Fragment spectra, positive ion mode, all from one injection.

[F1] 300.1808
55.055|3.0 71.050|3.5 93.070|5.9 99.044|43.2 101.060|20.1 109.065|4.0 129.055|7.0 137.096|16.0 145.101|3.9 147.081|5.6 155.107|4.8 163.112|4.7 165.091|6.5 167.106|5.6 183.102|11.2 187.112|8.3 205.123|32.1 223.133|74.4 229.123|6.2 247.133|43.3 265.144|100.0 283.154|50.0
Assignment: Likely formula C15H22O5 ([M+NH4]+, ion C15H26NO5+). tR 192 s.
Chance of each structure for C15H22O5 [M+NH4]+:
- 0.13 2,5,8,11,14-Pentadecanepentone, CC(=O)CCC(=O)CCC(=O)CCC(=O)CCC(C)=O
- 0.87 something else
Annotated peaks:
- 283.154: C15H23O5+ (NH3 lost)
- 265.144: C15H21O4+ (H2O + NH3 lost)
- 247.133: C15H19O3+ (2 H2O + NH3 lost)
- 229.123: C15H17O2+ (H9NO3 lost)
- 223.133: C13H19O3+ (C2H7NO2 lost)
- 205.123: C13H17O2+ (C2H9NO3 lost)
- 187.112: C13H15O+
- 183.102: C10H15O3+
- 167.106: C10H15O2+
- 165.091: C10H13O2+
- 163.112: C11H15O+
- 155.107: C9H15O2+
- 147.081: C10H11O+
- 137.096: C9H13O+
- 129.055: C6H9O3+
- 109.065: C7H9O+
- 101.060: C5H9O2+
- 99.044: C5H7O2+
- 93.070: C7H9+

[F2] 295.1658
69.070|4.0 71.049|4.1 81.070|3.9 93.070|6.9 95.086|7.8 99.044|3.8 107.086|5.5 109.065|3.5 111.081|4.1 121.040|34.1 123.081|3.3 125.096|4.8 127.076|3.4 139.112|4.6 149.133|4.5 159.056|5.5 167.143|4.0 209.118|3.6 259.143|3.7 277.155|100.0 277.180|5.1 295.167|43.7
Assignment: Likely formula C15H22N2O4 ([M+H]+, ion C15H23N2O4+). tR 193 s.
Annotated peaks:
- 295.167: C15H23N2O4+ (precursor)
- 277.155: C15H21N2O3+ (H2O lost)
- 167.143: C11H19O+
- 159.056: C9H7N2O+
- 149.133: C11H17+
- 139.112: C9H15O+
- 125.096: C8H13O+
- 121.040: C6H5N2O+
- 111.081: C7H11O+
- 107.086: C8H11+
- 95.086: C7H11+
- 93.070: C7H9+
- 71.049: C4H7O+

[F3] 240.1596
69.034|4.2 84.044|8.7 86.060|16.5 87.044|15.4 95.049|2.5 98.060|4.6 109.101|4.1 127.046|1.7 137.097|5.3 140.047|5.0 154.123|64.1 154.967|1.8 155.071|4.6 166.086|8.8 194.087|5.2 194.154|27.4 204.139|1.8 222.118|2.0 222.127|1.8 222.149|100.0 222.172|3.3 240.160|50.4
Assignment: Likely formula C13H21NO3 ([M+H]+, ion C13H22NO3+). tR 195 s.
Annotated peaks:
- 240.160: C13H22NO3+ (precursor)
- 222.149: C13H20NO2+ (H2O lost)
- 194.154: C12H20NO+ (CH2O2 lost)
- 166.086: C9H12NO2+ (C4H10O lost)
- 155.071: C8H11O3+ (C5H11N lost)
- 154.123: C9H16NO+ (C4H6O2 lost)
- 137.097: C9H13O+
- 109.101: C8H13+
- 98.060: C5H8NO+
- 87.044: C4H7O2+
- 86.060: C4H8NO+
- 84.044: C4H6NO+
- 69.034: C4H5O+

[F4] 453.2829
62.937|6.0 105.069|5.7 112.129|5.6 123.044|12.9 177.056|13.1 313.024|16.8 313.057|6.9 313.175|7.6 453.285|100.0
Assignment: No annotation. tR 194 s.

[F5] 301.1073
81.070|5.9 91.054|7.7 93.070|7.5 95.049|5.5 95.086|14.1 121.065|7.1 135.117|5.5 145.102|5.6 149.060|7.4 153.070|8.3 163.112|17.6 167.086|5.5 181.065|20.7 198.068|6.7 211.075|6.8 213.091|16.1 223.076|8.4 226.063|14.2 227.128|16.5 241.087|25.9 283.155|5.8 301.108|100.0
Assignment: Likely formula C17H16O5 ([M+H]+, ion C17H17O5+). tR 196 s.
Chance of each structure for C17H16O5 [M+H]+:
- 0.12 COc1cc(C=Cc2cc(C=O)c(O)c(OC)c2)ccc1O
- 0.88 something else
Annotated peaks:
- 301.108: C17H17O5+ (precursor)
- 241.087: C15H13O3+ (C2H4O2 lost)
- 226.063: C14H10O3+•
- 223.076: C15H11O2+ (C2H6O3 lost)
- 213.091: C14H13O2+ (C3H4O3 lost)
- 211.075: C14H11O2+ (C3H6O3 lost)
- 198.068: C13H10O2+•
- 181.065: C13H9O+
- 167.086: C13H11+
- 153.070: C12H9+
- 149.060: C9H9O2+
- 145.102: C11H13+
- 121.065: C8H9O+
- 95.086: C7H11+
- 95.049: C6H7O+
- 93.070: C7H9+
- 91.054: C7H7+
- 81.070: C6H9+

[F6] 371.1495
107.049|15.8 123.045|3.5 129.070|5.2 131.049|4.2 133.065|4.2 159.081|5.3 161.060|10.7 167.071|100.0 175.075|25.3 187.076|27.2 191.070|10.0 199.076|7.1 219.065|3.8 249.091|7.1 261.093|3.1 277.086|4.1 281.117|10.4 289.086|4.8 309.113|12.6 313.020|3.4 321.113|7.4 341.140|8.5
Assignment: Best ion formula, uncertain: C21H23O6+. tR 193 s.
Annotated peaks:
- 341.140: C20H21O5+ (CH2O lost)
- 321.113: C20H17O4+ (CH6O2 lost)
- 309.113: C19H17O4+ (C2H6O2 lost)
- 289.086: C19H13O3+ (C2H10O3 lost)
- 281.117: C18H17O3+ (C3H6O3 lost)
- 277.086: C18H13O3+ (C3H10O3 lost)
- 249.091: C17H13O2+
- 199.076: C13H11O2+
- 191.070: C11H11O3+
- 187.076: C12H11O2+
- 175.075: C11H11O2+
- 167.071: C9H11O3+
- 161.060: C10H9O2+
- 159.081: C11H11O+
- 133.065: C9H9O+
- 131.049: C9H7O+
- 129.070: C10H9+
- 107.049: C7H7O+

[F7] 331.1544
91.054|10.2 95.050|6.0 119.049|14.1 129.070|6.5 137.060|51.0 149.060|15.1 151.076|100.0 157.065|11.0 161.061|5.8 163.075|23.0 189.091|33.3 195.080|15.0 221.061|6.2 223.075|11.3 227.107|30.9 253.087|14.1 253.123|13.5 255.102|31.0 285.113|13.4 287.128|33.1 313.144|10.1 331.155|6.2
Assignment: The ion is C19H23O5+. tR 193 s.
Annotated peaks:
- 331.155: C19H23O5+ (precursor)
- 313.144: C19H21O4+ (H2O lost)
- 287.128: C17H19O4+ (C2H4O lost)
- 285.113: C17H17O4+ (C2H6O lost)
- 255.102: C16H15O3+ (C3H8O2 lost)
- 253.123: C17H17O2+ (C2H6O3 lost)
- 253.087: C16H13O3+ (C3H10O2 lost)
- 227.107: C15H15O2+
- 195.080: C14H11O+
- 189.091: C12H13O2+
- 163.075: C10H11O2+
- 161.061: C10H9O2+
- 157.065: C11H9O+
- 151.076: C9H11O2+
- 149.060: C9H9O2+
- 137.060: C8H9O2+
- 129.070: C10H9+
- 119.049: C8H7O+
- 95.050: C6H7O+
- 91.054: C7H7+

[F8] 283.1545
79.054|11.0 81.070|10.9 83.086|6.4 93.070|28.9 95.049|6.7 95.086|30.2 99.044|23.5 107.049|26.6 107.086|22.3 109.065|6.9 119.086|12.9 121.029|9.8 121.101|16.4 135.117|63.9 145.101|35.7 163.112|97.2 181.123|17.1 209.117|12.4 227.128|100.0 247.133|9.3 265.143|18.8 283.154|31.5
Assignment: The ion is C15H23O5+. tR 197 s.
Annotated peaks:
- 283.154: C15H23O5+ (precursor)
- 265.143: C15H21O4+ (H2O lost)
- 247.133: C15H19O3+ (2 H2O lost)
- 227.128: C12H19O4+ (C3H4O lost)
- 209.117: C12H17O3+ (C3H6O2 lost)
- 181.123: C11H17O2+
- 163.112: C11H15O+
- 145.101: C11H13+
- 135.117: C10H15+
- 121.101: C9H13+
- 121.029: C7H5O2+
- 119.086: C9H11+
- 109.065: C7H9O+
- 107.086: C8H11+
- 107.049: C7H7O+
- 99.044: C5H7O2+
- 95.086: C7H11+
- 95.049: C6H7O+
- 93.070: C7H9+
- 83.086: C6H11+
- 81.070: C6H9+
- 79.054: C6H7+

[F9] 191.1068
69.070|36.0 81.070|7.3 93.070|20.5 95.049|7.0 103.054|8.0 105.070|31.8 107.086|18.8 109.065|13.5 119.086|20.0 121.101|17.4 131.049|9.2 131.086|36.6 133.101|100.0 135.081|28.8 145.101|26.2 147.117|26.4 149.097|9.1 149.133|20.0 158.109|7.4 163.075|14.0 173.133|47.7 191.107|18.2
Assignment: The ion is C12H15O2+. Possibly formed in the source. tR 195 s.
Annotated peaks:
- 191.107: C12H15O2+ (precursor)
- 163.075: C10H11O2+ (C2H4 lost)
- 149.097: C10H13O+ (C2H2O lost)
- 147.117: C11H15+ (CO2 lost)
- 145.101: C11H13+ (CH2O2 lost)
- 135.081: C9H11O+ (C3H4O lost)
- 133.101: C10H13+ (C2H2O2 lost)
- 131.086: C10H11+ (C2H4O2 lost)
- 131.049: C9H7O+ (C3H8O lost)
- 121.101: C9H13+ (C3H2O2 lost)
- 119.086: C9H11+ (C3H4O2 lost)
- 109.065: C7H9O+ (C5H6O lost)
- 107.086: C8H11+ (C4H4O2 lost)
- 105.070: C8H9+ (C4H6O2 lost)
- 103.054: C8H7+ (C4H8O2 lost)
- 95.049: C6H7O+ (C6H8O lost)
- 93.070: C7H9+ (C5H6O2 lost)
- 81.070: C6H9+
- 69.070: C5H9+

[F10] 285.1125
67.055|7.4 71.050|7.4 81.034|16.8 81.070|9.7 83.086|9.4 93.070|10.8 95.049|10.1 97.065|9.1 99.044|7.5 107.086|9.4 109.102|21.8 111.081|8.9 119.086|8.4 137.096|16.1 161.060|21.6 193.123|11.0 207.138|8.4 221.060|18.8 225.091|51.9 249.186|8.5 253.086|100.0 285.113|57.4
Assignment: The ion is C17H17O4+. tR 196 s.
Chance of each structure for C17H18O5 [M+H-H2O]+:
- 0.40 guaiacyl chalcone, COc1cc(C=CC(O)c2ccc(O)c(OC)c2)ccc1O
- 0.60 something else
Annotated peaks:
- 285.113: C17H17O4+ (precursor)
- 253.086: C16H13O3+ (CH4O lost)
- 225.091: C15H13O2+ (C2H4O2 lost)
- 221.060: C15H9O2+ (C2H8O2 lost)
- 161.060: C10H9O2+
- 137.096: C9H13O+
- 119.086: C9H11+
- 111.081: C7H11O+
- 107.086: C8H11+
- 99.044: C5H7O2+
- 97.065: C6H9O+
- 95.049: C6H7O+
- 93.070: C7H9+
- 83.086: C6H11+
- 81.070: C6H9+
- 81.034: C5H5O+
- 71.050: C4H7O+
- 67.055: C5H7+

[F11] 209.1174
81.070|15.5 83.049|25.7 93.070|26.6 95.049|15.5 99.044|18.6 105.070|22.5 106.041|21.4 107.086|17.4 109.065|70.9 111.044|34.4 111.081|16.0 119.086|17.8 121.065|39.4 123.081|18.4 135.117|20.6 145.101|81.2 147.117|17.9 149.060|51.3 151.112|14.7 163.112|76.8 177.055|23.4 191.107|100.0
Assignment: The ion is C12H17O3+. Possibly formed in the source. tR 192 s.
Annotated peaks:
- 191.107: C12H15O2+ (H2O lost)
- 163.112: C11H15O+ (CH2O2 lost)
- 151.112: C10H15O+ (C2H2O2 lost)
- 149.060: C9H9O2+ (C3H8O lost)
- 147.117: C11H15+ (CH2O3 lost)
- 145.101: C11H13+ (CH2O2 + H2O lost)
- 135.117: C10H15+ (C2H2O3 lost)
- 121.065: C8H9O+ (C4H8O2 lost)
- 119.086: C9H11+ (C3H6O3 lost)
- 111.081: C7H11O+ (C5H6O2 lost)
- 111.044: C6H7O2+ (C6H10O lost)
- 109.065: C7H9O+
- 107.086: C8H11+
- 106.041: C7H6O+•
- 105.070: C8H9+
- 99.044: C5H7O2+
- 95.049: C6H7O+
- 93.070: C7H9+
- 83.049: C5H7O+
- 81.070: C6H9+

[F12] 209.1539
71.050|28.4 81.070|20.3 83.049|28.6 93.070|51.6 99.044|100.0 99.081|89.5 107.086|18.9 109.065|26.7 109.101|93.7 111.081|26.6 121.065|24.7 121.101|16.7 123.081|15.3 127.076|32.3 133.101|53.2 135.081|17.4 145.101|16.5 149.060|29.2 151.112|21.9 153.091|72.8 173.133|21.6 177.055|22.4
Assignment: The ion is C13H21O2+. Possibly formed in the source. tR 194 s.
Annotated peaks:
- 173.133: C13H17+ (2 H2O lost)
- 153.091: C9H13O2+ (C4H8 lost)
- 151.112: C10H15O+ (C3H6O lost)
- 145.101: C11H13+ (C2H8O2 lost)
- 135.081: C9H11O+ (C4H10O lost)
- 133.101: C10H13+ (C3H8O2 lost)
- 127.076: C7H11O2+ (C6H10 lost)
- 121.101: C9H13+ (C4H8O2 lost)
- 121.065: C8H9O+ (C5H12O lost)
- 111.081: C7H11O+ (C6H10O lost)
- 109.101: C8H13+
- 109.065: C7H9O+
- 107.086: C8H11+
- 99.081: C6H11O+
- 99.044: C5H7O2+
- 93.070: C7H9+
- 83.049: C5H7O+
- 81.070: C6H9+
- 71.050: C4H7O+

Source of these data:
Source: Homo sapiens
Mass spectrometer: Q Exactive
Study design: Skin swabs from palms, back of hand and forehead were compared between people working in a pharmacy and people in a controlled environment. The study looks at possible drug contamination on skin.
Material: skin swab
Title: Pharm vs Control Skin study
Keywords: Skin, Metabolomics, Drugs
